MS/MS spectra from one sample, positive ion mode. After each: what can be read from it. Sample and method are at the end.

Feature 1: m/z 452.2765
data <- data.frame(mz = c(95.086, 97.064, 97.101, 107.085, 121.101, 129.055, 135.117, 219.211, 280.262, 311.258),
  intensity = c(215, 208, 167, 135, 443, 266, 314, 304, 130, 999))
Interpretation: lysophosphatidylethanolamine; LPE 16:1; C21H42NO7P; [M+H]+. Elutes at 17.2 min.
Assigned peaks: 311.258: C19H35O3+; 280.262: C18H34NO+; 219.211: C16H27+; 135.117: C10H15+; 129.055: C6H9O3+; 121.101: C9H13+; 107.085: C8H11+; 97.101: C7H13+; 97.064: C6H9O+; 95.086: C7H11+

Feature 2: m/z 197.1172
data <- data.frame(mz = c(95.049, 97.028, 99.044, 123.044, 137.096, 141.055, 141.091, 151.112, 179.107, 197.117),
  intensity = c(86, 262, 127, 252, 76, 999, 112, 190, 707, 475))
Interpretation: Ion formula C11H17O3+; adduct and structure open. Confidence 1.00. Elutes at 17.0 min.
Assigned peaks: 197.117: precursor; 179.107: C11H15O2+; 151.112: C10H15O+; 141.091: C8H13O2+; 141.055: C7H9O3+; 137.096: C9H13O+; 123.044: C7H7O2+; 99.044: C5H7O2+; 97.028: C5H5O2+; 95.049: C6H7O+

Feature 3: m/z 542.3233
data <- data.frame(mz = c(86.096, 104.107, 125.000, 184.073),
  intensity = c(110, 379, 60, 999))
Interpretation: Level 3: LPC 20:5 | C28H48NO7P | [M+H]+. Elutes at 17.2 min.
Assigned peaks: 184.073: C5H15NO4P+; 125.000: C2H6O4P+; 104.107: C5H14NO+; 86.096: C5H12N+

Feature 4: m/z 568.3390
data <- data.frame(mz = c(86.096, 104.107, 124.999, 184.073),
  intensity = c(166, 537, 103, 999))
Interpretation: Lipid: LPC 22:6 (C30H50NO7P, [M+H]+). Elutes at 17.9 min.
Assigned peaks: 184.073: C5H15NO4P+; 124.999: C2H6O4P+; 104.107: C5H14NO+; 86.096: C5H12N+

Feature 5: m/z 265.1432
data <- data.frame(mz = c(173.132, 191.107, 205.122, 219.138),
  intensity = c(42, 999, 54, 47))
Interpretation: Ion formula C15H21O4+; adduct and structure open. Confidence 1.00. Elutes at 17.2 min.
Assigned peaks: 219.138: C14H19O2+; 205.122: C13H17O2+; 191.107: C12H15O2+; 173.132: C13H17+

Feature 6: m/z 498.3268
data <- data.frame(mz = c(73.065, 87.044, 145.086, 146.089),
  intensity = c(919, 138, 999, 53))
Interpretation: C23H48NO10+; most likely C23H44O10 as [M+NH4]+. No structure assigned. Likely class: Carboxylic acids and derivatives. Confidence 0.91. Elutes at 17.0 min.
Assigned peaks: 145.086: C7H13O3+; 87.044: C4H7O2+; 73.065: C4H9O+

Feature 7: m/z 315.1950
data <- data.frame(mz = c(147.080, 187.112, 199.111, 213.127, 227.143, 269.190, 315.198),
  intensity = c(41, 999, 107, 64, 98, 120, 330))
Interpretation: Level 2: 1,4a-dimethyl-9-oxo-7-propan-2-yl-3,4,10,10a-tetrahydro-2H-phenanthrene-1-carboxylic acid | C20H26O3 | [M+H]+ | CC(C)c1ccc2c(c1)C(=O)CC1C(C)(C(=O)O)CCCC21C. Elutes at 18.0 min.
Assigned peaks: 315.198: precursor; 269.190: C19H25O+; 227.143: C16H19O+; 213.127: C15H17O+; 199.111: C14H15O+; 187.112: C13H15O+; 147.080: C10H11O+

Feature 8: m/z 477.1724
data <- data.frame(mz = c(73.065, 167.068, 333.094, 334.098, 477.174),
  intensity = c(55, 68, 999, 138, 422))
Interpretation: Ion formula C22H30NaO10+; adduct and structure open. Confidence 0.97. Elutes at 17.6 min.
Assigned peaks: 477.174: precursor; 333.094: C15H18NaO7+; 167.068: C7H12NaO3+; 73.065: C4H9O+

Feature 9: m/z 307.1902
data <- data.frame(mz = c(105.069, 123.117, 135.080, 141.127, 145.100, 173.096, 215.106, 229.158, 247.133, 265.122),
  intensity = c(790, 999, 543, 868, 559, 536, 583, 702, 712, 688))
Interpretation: Ion formula C18H27O4+; adduct and structure open. Confidence 0.97. Elutes at 17.5 min.
Assigned peaks: 247.133: C15H19O3+; 229.158: C16H21O+; 173.096: C12H13O+; 145.100: C11H13+; 141.127: C9H17O+; 135.080: C9H11O+; 123.117: C9H15+; 105.069: C8H9+

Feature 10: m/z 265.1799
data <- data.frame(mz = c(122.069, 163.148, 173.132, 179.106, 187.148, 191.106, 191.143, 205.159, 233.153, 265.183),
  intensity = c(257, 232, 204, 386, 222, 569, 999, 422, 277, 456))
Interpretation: Ion formula C16H25O3+; adduct and structure open. Confidence 0.99. Elutes at 17.1 min.
Assigned peaks: 233.153: C15H21O2+; 205.159: C14H21O+; 191.143: C13H19O+; 191.106: C12H15O2+; 187.148: C14H19+; 179.106: C11H15O2+; 173.132: C13H17+; 163.148: C12H19+

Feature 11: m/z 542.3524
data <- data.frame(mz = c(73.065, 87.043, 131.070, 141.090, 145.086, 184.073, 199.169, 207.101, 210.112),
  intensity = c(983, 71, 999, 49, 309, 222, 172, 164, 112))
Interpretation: C25H52NO11+; most likely C25H48O11 as [M+NH4]+. No structure assigned. Confidence 0.91. Elutes at 17.1 min.
Assigned peaks: 210.112: C11H16NO3+; 207.101: C12H15O3+; 199.169: C12H23O2+; 184.073: C9H12O4+•; 145.086: C7H13O3+; 141.090: C8H13O2+; 131.070: C6H11O3+; 87.043: C4H7O2+; 73.065: C4H9O+

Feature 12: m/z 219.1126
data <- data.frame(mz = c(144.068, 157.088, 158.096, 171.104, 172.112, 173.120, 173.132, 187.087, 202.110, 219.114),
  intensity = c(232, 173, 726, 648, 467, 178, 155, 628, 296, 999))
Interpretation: C12H15N2O2+; most likely C12H14N2O2 as [M+H]+. No structure assigned. Confidence 0.94. Elutes at 16.9 min.
Assigned peaks: 219.114: precursor; 202.110: C12H14N2O+•; 187.087: C11H11N2O+; 158.096: C11H12N+; 157.088: C11H11N+•; 144.068: C9H8N2+•

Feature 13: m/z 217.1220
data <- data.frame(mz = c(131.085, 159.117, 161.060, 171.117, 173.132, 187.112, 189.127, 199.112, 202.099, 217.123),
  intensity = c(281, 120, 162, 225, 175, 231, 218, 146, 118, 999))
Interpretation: Ion formula C14H17O2+; adduct and structure open. Confidence 1.00. Elutes at 17.5 min.
Assigned peaks: 217.123: precursor; 202.099: C13H14O2+•; 199.112: C14H15O+; 189.127: C13H17O+; 187.112: C13H15O+; 173.132: C13H17+; 171.117: C13H15+; 161.060: C10H9O2+; 159.117: C12H15+; 131.085: C10H11+

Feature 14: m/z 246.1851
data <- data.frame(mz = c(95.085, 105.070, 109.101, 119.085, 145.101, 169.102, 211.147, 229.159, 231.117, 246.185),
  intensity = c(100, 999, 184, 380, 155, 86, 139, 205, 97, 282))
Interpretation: Ion formula C16H24NO+; adduct and structure open. Confidence 1.00. Elutes at 16.6 min.
Assigned peaks: 246.185: precursor; 229.159: C16H21O+; 211.147: C16H19+; 169.102: C13H13+; 145.101: C11H13+; 119.085: C9H11+; 109.101: C8H13+; 105.070: C8H9+; 95.085: C7H11+

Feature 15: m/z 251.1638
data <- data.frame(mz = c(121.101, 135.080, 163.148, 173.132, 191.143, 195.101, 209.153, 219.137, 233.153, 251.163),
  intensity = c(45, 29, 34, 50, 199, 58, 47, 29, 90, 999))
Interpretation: Ion formula C15H23O3+; adduct and structure open. Confidence 1.00. Elutes at 17.5 min.
Assigned peaks: 251.163: precursor; 233.153: C15H21O2+; 219.137: C14H19O2+; 209.153: C13H21O2+; 195.101: C11H15O3+; 191.143: C13H19O+; 173.132: C13H17+; 163.148: C12H19+; 135.080: C9H11O+; 121.101: C9H13+

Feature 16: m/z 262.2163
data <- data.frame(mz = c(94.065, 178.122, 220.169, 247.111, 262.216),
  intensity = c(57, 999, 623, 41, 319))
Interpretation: Ion formula C17H28NO+; adduct and structure open. Confidence 0.99. Elutes at 17.7 min.
Assigned peaks: 262.216: precursor; 220.169: C14H22NO+; 178.122: C11H16NO+; 94.065: C6H8N+

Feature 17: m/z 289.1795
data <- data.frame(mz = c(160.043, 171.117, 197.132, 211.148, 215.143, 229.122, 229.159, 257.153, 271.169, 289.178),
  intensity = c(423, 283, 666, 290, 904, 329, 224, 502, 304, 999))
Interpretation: Ion formula C18H25O3+; adduct and structure open. Confidence 1.00. Elutes at 16.5 min.
Assigned peaks: 289.178: precursor; 271.169: C18H23O2+; 257.153: C17H21O2+; 229.159: C16H21O+; 229.122: C15H17O2+; 215.143: C15H19O+; 211.148: C16H19+; 197.132: C15H17+; 171.117: C13H15+

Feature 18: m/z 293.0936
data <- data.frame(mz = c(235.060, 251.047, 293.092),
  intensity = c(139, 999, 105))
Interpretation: C15H18O4P+; most likely C15H17O4P as [M+H]+. No structure assigned. Likely class: Organic phosphoric acids and derivatives. Confidence 0.98. Elutes at 16.5 min.
Assigned peaks: 293.092: precursor; 251.047: C12H12O4P+
Candidates for C15H17O4P [M+H]+, with the chance of each: Isopropyl diphenyl phosphate, CC(C)OP(=O)(Oc1ccccc1)Oc1ccccc1 (0.17); none of these (0.83)

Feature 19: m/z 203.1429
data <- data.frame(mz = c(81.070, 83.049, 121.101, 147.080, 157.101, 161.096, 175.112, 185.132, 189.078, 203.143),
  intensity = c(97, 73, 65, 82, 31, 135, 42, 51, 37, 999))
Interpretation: Ion formula C14H19O+; adduct and structure open. Confidence 1.00. Elutes at 16.6 min.
Assigned peaks: 203.143: precursor; 185.132: C14H17+; 175.112: C12H15O+; 161.096: C11H13O+; 157.101: C12H13+; 147.080: C10H11O+; 121.101: C9H13+; 83.049: C5H7O+; 81.070: C6H9+

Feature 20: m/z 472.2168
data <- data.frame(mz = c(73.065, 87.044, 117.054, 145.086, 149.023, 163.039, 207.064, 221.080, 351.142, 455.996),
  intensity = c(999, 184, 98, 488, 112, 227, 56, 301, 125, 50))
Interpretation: C22H34NO10+; most likely C22H30O10 as [M+NH4]+. No structure assigned. Confidence 0.99. Elutes at 17.6 min.
Assigned peaks: 221.080: C12H13O4+; 207.064: C11H11O4+; 163.039: C9H7O3+; 149.023: C8H5O3+; 145.086: C7H13O3+; 117.054: C5H9O3+; 87.044: C4H7O2+; 73.065: C4H9O+

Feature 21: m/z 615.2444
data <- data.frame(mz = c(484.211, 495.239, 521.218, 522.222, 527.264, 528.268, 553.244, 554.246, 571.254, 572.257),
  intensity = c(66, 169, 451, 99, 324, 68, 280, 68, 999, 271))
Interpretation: C33H35N4O8+; most likely C33H34N4O8 as [M+H]+. No structure assigned. Likely class: Tetrapyrroles and derivatives. Confidence 0.97. Elutes at 17.7 min.
Assigned peaks: 571.254: C32H35N4O6+; 553.244: C32H33N4O5+; 527.264: C31H35N4O4+; 495.239: C30H31N4O3+; 484.211: C30H30NO5+

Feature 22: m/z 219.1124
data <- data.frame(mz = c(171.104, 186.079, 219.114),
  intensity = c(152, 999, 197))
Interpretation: Ion formula C12H15N2O2+; adduct and structure open. Confidence 0.97. Elutes at 18.4 min.
Assigned peaks: 219.114: precursor; 186.079: C11H10N2O+•
Candidates for C12H14N2O2 [M+H]+, with the chance of each: 2,2,4-trimethyl-8-nitro-1H-quinoline, CC1=CC(C)(C)Nc2c1cccc2[N+](=O)[O-] (0.14); none of these (0.86)

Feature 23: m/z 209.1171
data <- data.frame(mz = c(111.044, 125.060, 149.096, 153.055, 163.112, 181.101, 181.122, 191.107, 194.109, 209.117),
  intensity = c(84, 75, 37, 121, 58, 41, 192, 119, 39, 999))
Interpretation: Ion formula C12H17O3+; adduct and structure open. Confidence 1.00. Elutes at 17.8 min.
Assigned peaks: 209.117: precursor; 191.107: C12H15O2+; 181.122: C11H17O2+; 163.112: C11H15O+; 153.055: C8H9O3+; 149.096: C10H13O+; 125.060: C7H9O2+; 111.044: C6H7O2+

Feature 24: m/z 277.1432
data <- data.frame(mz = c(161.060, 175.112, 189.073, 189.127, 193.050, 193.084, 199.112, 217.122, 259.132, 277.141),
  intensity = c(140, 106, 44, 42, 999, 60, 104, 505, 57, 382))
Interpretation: Ion formula C16H21O4+; adduct and structure open. Confidence 0.98. Elutes at 17.3 min.
Assigned peaks: 277.141: precursor; 259.132: C16H19O3+; 217.122: C14H17O2+; 199.112: C14H15O+; 193.050: C10H9O4+; 189.127: C13H17O+; 175.112: C12H15O+; 161.060: C10H9O2+

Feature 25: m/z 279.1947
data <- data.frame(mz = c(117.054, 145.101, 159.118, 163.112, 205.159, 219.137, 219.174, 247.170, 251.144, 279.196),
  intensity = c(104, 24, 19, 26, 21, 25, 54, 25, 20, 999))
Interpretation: Ion formula C17H27O3+; adduct and structure open. Confidence 0.97. Elutes at 18.2 min.
Assigned peaks: 279.196: precursor; 247.170: C16H23O2+; 219.174: C15H23O+; 219.137: C14H19O2+; 205.159: C14H21O+; 163.112: C11H15O+; 145.101: C11H13+; 117.054: C5H9O3+
Candidates for C17H26O3 [M+H]+, with the chance of each: CC(=O)OC12CCC3(CO3)C1C1C(C(C)C)CCC12C (0.05); CC(=O)OCC1=CCC2C(C)(C)CCCC2(C)C12CO2 (0.04); CC(=O)OC1CC2C3CC1(C)C(=O)C2(C)CC3C(C)C (0.04); none of these (0.87)

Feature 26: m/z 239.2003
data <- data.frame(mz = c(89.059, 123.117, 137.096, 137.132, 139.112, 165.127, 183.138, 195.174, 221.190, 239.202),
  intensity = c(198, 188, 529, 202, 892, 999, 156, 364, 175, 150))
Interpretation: Ion formula C15H27O2+; adduct and structure open. Confidence 1.00. Elutes at 16.8 min.
Assigned peaks: 239.202: precursor; 221.190: C15H25O+; 195.174: C13H23O+; 183.138: C11H19O2+; 165.127: C11H17O+; 139.112: C9H15O+; 137.132: C10H17+; 137.096: C9H13O+; 123.117: C9H15+

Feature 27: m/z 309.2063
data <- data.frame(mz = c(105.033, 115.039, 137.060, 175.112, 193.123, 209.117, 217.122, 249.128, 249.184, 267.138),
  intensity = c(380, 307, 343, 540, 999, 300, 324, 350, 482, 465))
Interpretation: Ion formula C18H29O4+; adduct and structure open. Confidence 0.99. Elutes at 17.2 min.
Assigned peaks: 249.184: C16H25O2+; 209.117: C12H17O3+; 193.123: C12H17O2+; 175.112: C12H15O+; 137.060: C8H9O2+; 115.039: C5H7O3+; 105.033: C7H5O+

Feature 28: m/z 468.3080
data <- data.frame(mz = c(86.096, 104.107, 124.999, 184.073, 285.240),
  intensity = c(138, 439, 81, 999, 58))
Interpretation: LPC 14:0, C22H46NO7P, [M+H]+; lysophosphatidylcholine by its class-specific fragments. Elutes at 16.7 min.
Assigned peaks: 184.073: C5H15NO4P+; 124.999: C2H6O4P+; 104.107: C5H14NO+; 86.096: C5H12N+

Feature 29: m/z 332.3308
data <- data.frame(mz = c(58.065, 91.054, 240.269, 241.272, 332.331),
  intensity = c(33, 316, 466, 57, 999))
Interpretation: Benzyl-dimethyl-tetradecylammonium, CCCCCCCCCCCCCC[N+](C)(C)Cc1ccccc1 or a close isomer (C23H42N, [M]+). Confidence 0.96. Elutes at 17.4 min.
Assigned peaks: 332.331: precursor; 240.269: C16H34N+; 91.054: C7H7+; 58.065: C3H8N+
Candidates for C23H42N [M]+, with the chance of each: Benzyl-dimethyl-tetradecylammonium, CCCCCCCCCCCCCC[N+](C)(C)Cc1ccccc1 (0.96); none of these (0.04)

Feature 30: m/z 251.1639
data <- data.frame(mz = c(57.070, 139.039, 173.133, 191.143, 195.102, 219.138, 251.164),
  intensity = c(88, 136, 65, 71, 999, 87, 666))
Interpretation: Ion formula C15H23O3+; adduct and structure open. Likely class: Benzene and substituted derivatives. Confidence 1.00. Elutes at 16.7 min.
Assigned peaks: 251.164: precursor; 219.138: C14H19O2+; 195.102: C11H15O3+; 191.143: C13H19O+; 173.133: C13H17+; 139.039: C7H7O3+; 57.070: C4H9+

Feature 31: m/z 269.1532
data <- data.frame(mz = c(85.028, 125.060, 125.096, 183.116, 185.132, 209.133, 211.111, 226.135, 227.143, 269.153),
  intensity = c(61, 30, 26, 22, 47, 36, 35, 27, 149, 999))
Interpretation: Ion formula C18H21O2+; adduct and structure open. Confidence 0.99. Elutes at 18.2 min.
Assigned peaks: 269.153: precursor; 227.143: C16H19O+; 226.135: C16H18O+•; 211.111: C15H15O+; 209.133: C16H17+; 185.132: C14H17+; 183.116: C14H15+; 125.096: C8H13O+; 125.060: C7H9O2+; 85.028: C4H5O2+

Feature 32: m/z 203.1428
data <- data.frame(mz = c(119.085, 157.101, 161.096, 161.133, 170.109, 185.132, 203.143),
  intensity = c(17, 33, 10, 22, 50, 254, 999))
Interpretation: Ion formula C14H19O+; adduct and structure open. Confidence 1.00. Elutes at 18.4 min.
Assigned peaks: 203.143: precursor; 185.132: C14H17+; 170.109: C13H14+•; 161.133: C12H17+; 161.096: C11H13O+; 157.101: C12H13+; 119.085: C9H11+

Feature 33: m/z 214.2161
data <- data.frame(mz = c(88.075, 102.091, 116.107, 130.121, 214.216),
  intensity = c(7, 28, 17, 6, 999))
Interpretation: C13H28NO+; most likely C13H27NO as [M+H]+. No structure assigned. Likely class: Fatty Acyls. Confidence 0.99. Elutes at 18.3 min.
Assigned peaks: 214.216: precursor; 130.121: C7H16NO+; 116.107: C6H14NO+; 102.091: C5H12NO+; 88.075: C4H10NO+
Candidates for C13H27NO [M+H]+, with the chance of each: N-methyldodecanamide, CCCCCCCCCCCC(=O)NC (0.13); Tridecanamide, CCCCCCCCCCCCC(N)=O (0.06); none of these (0.81)

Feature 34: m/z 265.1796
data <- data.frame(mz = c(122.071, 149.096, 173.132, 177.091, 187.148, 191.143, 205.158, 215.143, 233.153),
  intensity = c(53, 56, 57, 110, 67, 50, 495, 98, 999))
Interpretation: C16H25O3+; most likely C16H24O3 as [M+H]+. No structure assigned. Confidence 0.86. Elutes at 18.0 min.
Assigned peaks: 233.153: C15H21O2+; 215.143: C15H19O+; 205.158: C14H21O+; 191.143: C13H19O+; 187.148: C14H19+; 177.091: C11H13O2+; 173.132: C13H17+; 149.096: C10H13O+

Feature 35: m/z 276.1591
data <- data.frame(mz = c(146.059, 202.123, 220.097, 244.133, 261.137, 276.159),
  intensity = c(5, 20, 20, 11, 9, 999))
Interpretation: Ion formula C16H22NO3+; adduct and structure open. Confidence 0.99. Elutes at 18.0 min.
Assigned peaks: 276.159: precursor; 244.133: C15H18NO2+; 220.097: C12H14NO3+; 202.123: C13H16NO+; 146.059: C9H8NO+

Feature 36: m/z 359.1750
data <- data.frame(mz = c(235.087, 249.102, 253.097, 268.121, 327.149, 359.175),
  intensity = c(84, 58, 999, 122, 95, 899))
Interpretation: C23H23N2O2+; most likely C23H22N2O2 as [M+H]+. No structure assigned. Confidence 0.88. Elutes at 17.3 min.
Assigned peaks: 359.175: precursor; 327.149: C22H19N2O+; 268.121: C16H16N2O2+•; 253.097: C15H13N2O2+; 249.102: C16H13N2O+; 235.087: C15H11N2O+

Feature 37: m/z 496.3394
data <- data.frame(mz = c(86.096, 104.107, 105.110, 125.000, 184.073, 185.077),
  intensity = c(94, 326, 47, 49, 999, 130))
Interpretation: LPC 16:0, C24H50NO7P, [M+H]+; lysophosphatidylcholine by its class-specific fragments. Elutes at 18.2 min.
Assigned peaks: 184.073: C5H15NO4P+; 125.000: C2H6O4P+; 104.107: C5H14NO+; 86.096: C5H12N+

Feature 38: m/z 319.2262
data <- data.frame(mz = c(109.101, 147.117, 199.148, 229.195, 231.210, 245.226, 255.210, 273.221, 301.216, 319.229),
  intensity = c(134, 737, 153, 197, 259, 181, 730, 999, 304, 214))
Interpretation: C20H31O3+; most likely C20H30O3 as [M+H]+. No structure assigned. Confidence 0.74. Elutes at 18.2 min.
Assigned peaks: 319.229: precursor; 301.216: C20H29O2+; 273.221: C19H29O+; 255.210: C19H27+; 245.226: C18H29+; 231.210: C17H27+; 229.195: C17H25+; 199.148: C15H19+; 147.117: C11H15+; 109.101: C8H13+
Candidates for C20H30O3 [M+H]+, with the chance of each: Isosteviol, CC12CCC3C(CCC4C(C)(C(=O)O)CCCC34C)(CC1=O)C2 (0.19); CC12CCC3C(CCC4C(C)(C(=O)O)CCCC43C)(C1)C(=O)C2 (0.08); Steviol, C=C1CC23CCC4C(C)(C(=O)O)CCCC4(C)C2CCC1(O)C3 (0.05); none of these (0.68)

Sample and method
Source given for the study: environmental samples
Mass spectrometer: Q Exactive
Preparation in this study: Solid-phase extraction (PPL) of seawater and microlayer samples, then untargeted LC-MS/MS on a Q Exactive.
Material: dissolved organic matter
Extract: solid-phase extraction (PPL)
Setting: seaspray mesocosm
Study: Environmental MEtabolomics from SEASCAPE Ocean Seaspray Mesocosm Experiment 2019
